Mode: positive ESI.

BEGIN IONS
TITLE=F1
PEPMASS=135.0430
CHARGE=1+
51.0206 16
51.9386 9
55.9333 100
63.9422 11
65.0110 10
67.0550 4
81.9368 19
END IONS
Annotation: Unknown. Eluted at 0.8 min.

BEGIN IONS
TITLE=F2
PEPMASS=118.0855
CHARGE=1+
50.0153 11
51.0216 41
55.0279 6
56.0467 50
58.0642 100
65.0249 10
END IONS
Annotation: The ion is C5H12NO2+. Eluted at 1.2 min.
Peak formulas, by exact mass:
58.0642: C3H8N+ loss of C2H4O2
51.0216: C4H3+ loss of CH9NO2

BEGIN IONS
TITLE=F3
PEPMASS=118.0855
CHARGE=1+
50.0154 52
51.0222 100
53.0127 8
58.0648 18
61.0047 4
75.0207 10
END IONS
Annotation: The ion is C5H12NO2+. Eluted at 1.1 min.
Peak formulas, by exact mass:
58.0648: C3H8N+ loss of C2H4O2
51.0222: C4H3+ loss of CH9NO2

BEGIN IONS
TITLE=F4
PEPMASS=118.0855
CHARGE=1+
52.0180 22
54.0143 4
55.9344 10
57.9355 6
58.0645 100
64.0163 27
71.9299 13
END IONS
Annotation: The ion is C5H12NO2+. Eluted at 0.8 min.
Peak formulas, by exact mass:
58.0645: C3H8N+ loss of C2H4O2
52.0180: C3H2N+ loss of C2H10O2

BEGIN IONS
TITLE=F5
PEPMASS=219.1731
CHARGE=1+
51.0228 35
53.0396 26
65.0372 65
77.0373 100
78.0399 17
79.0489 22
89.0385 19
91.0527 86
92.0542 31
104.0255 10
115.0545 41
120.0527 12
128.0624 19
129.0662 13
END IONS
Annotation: The ion is C15H23O+. Eluted at 1.8 min.
Peak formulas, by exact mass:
115.0545: C9H7+
91.0527: C7H7+
89.0385: C7H5+
77.0373: C6H5+
65.0372: C5H5+
53.0396: C4H5+
51.0228: C4H3+

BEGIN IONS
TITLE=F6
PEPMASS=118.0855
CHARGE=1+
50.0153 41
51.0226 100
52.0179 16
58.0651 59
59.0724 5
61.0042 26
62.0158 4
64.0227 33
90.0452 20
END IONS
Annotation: The ion is C5H12NO2+. Eluted at 1.4 min.
Peak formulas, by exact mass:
58.0651: C3H8N+ loss of C2H4O2
52.0179: C3H2N+ loss of C2H10O2
51.0226: C4H3+ loss of CH9NO2

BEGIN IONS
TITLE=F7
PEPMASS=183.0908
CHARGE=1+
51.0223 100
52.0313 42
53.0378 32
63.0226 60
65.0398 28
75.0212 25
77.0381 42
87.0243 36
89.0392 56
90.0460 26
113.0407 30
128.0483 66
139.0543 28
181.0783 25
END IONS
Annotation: Likely formula C12H10N2 ([M+H]+, ion C12H11N2+). Eluted at 1.7 min.
Peak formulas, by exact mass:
139.0543: C11H7+ loss of CH4N2
128.0483: C9H6N+ loss of C3H5N
89.0392: C7H5+ loss of C5H6N2
77.0381: C6H5+
65.0398: C5H5+
63.0226: C5H3+
53.0378: C4H5+
51.0223: C4H3+

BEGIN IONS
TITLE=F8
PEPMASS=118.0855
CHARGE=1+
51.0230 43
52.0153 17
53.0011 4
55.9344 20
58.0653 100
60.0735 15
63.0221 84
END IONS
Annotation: The ion is C5H12NO2+. Eluted at 1.6 min.
Peak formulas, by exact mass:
58.0653: C3H8N+ loss of C2H4O2
53.0011: C3HO+ loss of C2H11NO
51.0230: C4H3+ loss of CH9NO2

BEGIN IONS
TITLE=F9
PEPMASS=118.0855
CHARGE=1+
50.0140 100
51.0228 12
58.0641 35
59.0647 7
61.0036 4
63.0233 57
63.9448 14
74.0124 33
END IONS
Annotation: The ion is C5H12NO2+. Eluted at 1.3 min.
Peak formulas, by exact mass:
58.0641: C3H8N+ loss of C2H4O2
51.0228: C4H3+ loss of CH9NO2

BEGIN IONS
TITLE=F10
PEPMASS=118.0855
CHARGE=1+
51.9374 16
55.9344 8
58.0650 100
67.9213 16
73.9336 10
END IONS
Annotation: The ion is C5H12NO2+. Eluted at 0.4 min.
Peak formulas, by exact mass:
58.0650: C3H8N+ loss of C2H4O2

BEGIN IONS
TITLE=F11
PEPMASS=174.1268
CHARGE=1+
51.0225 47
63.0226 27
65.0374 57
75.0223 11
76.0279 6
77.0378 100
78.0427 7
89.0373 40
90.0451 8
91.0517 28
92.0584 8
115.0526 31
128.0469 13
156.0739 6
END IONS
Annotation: The ion is C12H16N+. Eluted at 1.3 min.
Peak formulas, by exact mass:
115.0526: C9H7+ loss of C3H9N
89.0373: C7H5+ loss of C5H11N
77.0378: C6H5+ loss of C6H11N
65.0374: C5H5+
63.0226: C5H3+
51.0225: C4H3+

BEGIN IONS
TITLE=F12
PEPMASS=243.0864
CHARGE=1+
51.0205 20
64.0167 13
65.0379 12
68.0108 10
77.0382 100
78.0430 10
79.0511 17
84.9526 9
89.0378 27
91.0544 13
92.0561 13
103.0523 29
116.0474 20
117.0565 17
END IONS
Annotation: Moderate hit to lumichrome, c1(C)cc2nc3nc(O)nc(O)c3nc2cc1C; C12H10N4O2 as [M+H]+. The formula is firmer than the structure. Compound class: Organoheterocyclic compounds / Pteridines and derivatives. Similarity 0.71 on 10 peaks. Eluted at 1.3 min.
Peak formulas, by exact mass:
103.0523: C8H7+
91.0544: C7H7+
89.0378: C7H5+
77.0382: C6H5+
65.0379: C5H5+

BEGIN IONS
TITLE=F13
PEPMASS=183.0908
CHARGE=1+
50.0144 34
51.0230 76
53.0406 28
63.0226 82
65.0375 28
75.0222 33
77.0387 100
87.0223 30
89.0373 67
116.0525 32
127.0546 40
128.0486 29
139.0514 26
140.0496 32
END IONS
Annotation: Likely formula C12H10N2 ([M+H]+, ion C12H11N2+). Eluted at 1.7 min.
Chance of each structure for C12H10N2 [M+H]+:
0.07 5,10-dihydrophenazine, c1ccc2c(c1)Nc1ccccc1N2
0.05 9H-carbazol-3-amine, Nc1ccc2[nH]c3ccccc3c2c1
0.88 none of these
Peak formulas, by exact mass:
140.0496: C10H6N+ loss of C2H5N
128.0486: C9H6N+ loss of C3H5N
127.0546: C10H7+ loss of C2H4N2
89.0373: C7H5+ loss of C5H6N2
77.0387: C6H5+
65.0375: C5H5+
63.0226: C5H3+
51.0230: C4H3+

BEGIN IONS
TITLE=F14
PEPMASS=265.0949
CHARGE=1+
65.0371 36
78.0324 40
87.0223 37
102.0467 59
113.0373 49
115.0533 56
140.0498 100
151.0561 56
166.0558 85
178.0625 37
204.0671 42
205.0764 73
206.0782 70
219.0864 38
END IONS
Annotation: Likely formula C16H12N2O2 ([M+H]+, ion C16H13N2O2+). Eluted at 1.3 min.
Chance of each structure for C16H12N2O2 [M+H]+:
0.20 Perlolyrine, OCc1ccc(-c2nccc3c2[nH]c2ccccc23)o1
0.07 2-(1H-indolizino[8,7-b]indol-2-yl)acetic acid, O=C(O)CC1=Cn2ccc3c4ccccc4nc-3c2C1
0.03 [2-(9H-pyrido[3,4-b]indol-1-yl)furan-3-yl]methanol, OCc1ccoc1-c1nccc2c1[nH]c1ccccc12
0.70 none of these
Peak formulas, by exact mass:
205.0764: C14H9N2+ loss of C2H4O2
140.0498: C10H6N+
115.0533: C9H7+
113.0373: C9H5+
78.0324: C5H4N+
65.0371: C5H5+

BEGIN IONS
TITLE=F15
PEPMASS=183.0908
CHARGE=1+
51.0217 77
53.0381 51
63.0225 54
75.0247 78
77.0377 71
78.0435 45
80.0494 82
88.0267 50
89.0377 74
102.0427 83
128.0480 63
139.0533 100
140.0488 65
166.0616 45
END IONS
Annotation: Likely formula C12H10N2 ([M+H]+, ion C12H11N2+). Eluted at 1.7 min.
Chance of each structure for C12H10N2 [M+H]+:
0.07 5,10-dihydrophenazine, c1ccc2c(c1)Nc1ccccc1N2
0.05 9H-carbazol-3-amine, Nc1ccc2[nH]c3ccccc3c2c1
0.88 none of these
Peak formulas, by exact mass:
140.0488: C10H6N+ loss of C2H5N
139.0533: C11H7+ loss of CH4N2
128.0480: C9H6N+ loss of C3H5N
89.0377: C7H5+ loss of C5H6N2
80.0494: C5H6N+
77.0377: C6H5+
63.0225: C5H3+
53.0381: C4H5+
51.0217: C4H3+

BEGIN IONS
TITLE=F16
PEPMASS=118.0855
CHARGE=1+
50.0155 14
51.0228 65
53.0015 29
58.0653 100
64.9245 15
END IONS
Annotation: The ion is C5H12NO2+. Eluted at 1.6 min.
Peak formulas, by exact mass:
58.0653: C3H8N+ loss of C2H4O2
53.0015: C3HO+ loss of C2H11NO
51.0228: C4H3+ loss of CH9NO2

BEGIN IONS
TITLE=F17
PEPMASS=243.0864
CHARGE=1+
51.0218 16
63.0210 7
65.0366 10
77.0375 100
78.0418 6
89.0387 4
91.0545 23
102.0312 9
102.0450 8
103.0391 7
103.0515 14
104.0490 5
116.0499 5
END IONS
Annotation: [M+H]+ of C12H10N4O2. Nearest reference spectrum lumichrome, Cc1cc2nc3nc(O)nc(O)c3nc2cc1C; the fit is partial, so an isomer is as likely. (Organoheterocyclic compounds / Pteridines and derivatives). Eluted at 1.3 min.
Peak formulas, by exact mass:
116.0499: C8H6N+
104.0490: C7H6N+
91.0545: C7H7+
89.0387: C7H5+
77.0375: C6H5+
51.0218: C4H3+

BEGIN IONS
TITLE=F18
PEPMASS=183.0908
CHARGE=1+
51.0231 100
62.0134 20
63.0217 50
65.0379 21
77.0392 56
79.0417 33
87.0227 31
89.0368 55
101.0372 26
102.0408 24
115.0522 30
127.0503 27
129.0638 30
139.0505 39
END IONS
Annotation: Likely formula C12H10N2 ([M+H]+, ion C12H11N2+). Eluted at 1.7 min.
Peak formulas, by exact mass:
101.0372: C8H5+ loss of C4H6N2
89.0368: C7H5+ loss of C5H6N2
77.0392: C6H5+
65.0379: C5H5+
63.0217: C5H3+
51.0231: C4H3+

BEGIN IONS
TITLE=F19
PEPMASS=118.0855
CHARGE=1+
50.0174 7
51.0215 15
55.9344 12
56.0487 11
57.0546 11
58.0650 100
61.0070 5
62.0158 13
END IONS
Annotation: The ion is C5H12NO2+. Eluted at 1.1 min.
Peak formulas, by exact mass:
58.0650: C3H8N+ loss of C2H4O2
56.0487: C3H6N+ loss of C2H6O2
51.0215: C4H3+ loss of CH9NO2

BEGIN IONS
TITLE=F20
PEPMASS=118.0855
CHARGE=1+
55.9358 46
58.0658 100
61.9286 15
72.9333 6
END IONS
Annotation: The ion is C5H12NO2+. Eluted at 0.4 min.
Peak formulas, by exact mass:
58.0658: C3H8N+ loss of C2H4O2

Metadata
Species: Antarctic bacteria
MS platform: Agilent QTOF
Run details: medium: ISP4
Data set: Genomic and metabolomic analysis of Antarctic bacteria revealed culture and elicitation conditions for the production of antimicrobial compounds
